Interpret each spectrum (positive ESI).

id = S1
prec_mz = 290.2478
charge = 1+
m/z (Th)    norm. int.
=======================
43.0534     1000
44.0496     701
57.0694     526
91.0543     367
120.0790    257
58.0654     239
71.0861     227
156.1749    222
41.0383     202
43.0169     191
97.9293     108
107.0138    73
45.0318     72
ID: Best ion formula, uncertain: C19H32NO+. Retention 4.6 min.
Annotated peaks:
- 41.0383 C3H5+
- 43.0169 C2H3O+
- 43.0534 C3H7+
- 44.0496 C2H6N+
- 57.0694 C4H9+
- 58.0654 C3H8N+
- 71.0861 C5H11+
- 91.0543 C7H7+ loss of C12H25NO
- 156.1749 C10H22N+ loss of C9H10O

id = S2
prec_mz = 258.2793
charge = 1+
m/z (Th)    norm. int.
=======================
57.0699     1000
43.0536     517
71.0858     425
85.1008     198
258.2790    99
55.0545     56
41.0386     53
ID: Composition C16H36NO+; not identified further. Retention 4.6 min.
Annotated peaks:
- 41.0386 C3H5+
- 43.0536 C3H7+
- 55.0545 C4H7+
- 57.0699 C4H9+
- 71.0858 C5H11+ loss of C11H25NO
- 85.1008 C6H13+ loss of C10H23NO
- 258.2790 C16H36NO+ precursor

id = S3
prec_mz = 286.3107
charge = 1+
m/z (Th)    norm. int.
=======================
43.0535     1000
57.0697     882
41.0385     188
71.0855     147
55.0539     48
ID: Composition C18H40NO+; not identified further. Retention 4.6 min.
Annotated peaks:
- 41.0385 C3H5+
- 43.0535 C3H7+
- 55.0539 C4H7+
- 57.0697 C4H9+
- 71.0855 C5H11+

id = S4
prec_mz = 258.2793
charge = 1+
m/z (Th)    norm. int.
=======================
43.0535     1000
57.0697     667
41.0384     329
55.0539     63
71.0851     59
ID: Composition C16H36NO+; not identified further. Retention 4.6 min.
Annotated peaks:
- 41.0384 C3H5+
- 43.0535 C3H7+
- 55.0539 C4H7+
- 57.0697 C4H9+
- 71.0851 C5H11+ loss of C11H25NO

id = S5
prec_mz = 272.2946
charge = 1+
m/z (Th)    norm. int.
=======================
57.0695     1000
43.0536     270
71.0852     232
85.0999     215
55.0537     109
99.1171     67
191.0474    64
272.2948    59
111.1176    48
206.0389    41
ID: Composition C17H38NO+; not identified further. Retention 4.6 min.
Annotated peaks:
- 43.0536 C3H7+
- 55.0537 C4H7+
- 57.0695 C4H9+
- 71.0852 C5H11+
- 99.1171 C7H15+ loss of C10H23NO
- 111.1176 C8H15+ loss of C9H23NO
- 272.2948 C17H38NO+ precursor

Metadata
Organism: Phaeobacter piscinae
Mass spectrometer: 6540 Q-TOF LC/MS
Preparation in this study: Cultures grown stagnant in IOCG medium at 25 C in 6-well plates, extracted, analysed by LC-MS/MS on an Agilent 6540 Q-TOF; five biological replicates per group.
This injection: genome: PRJNA266107; genotype: tdaB deletion mutant; time: 72 h; strain: S26
Project: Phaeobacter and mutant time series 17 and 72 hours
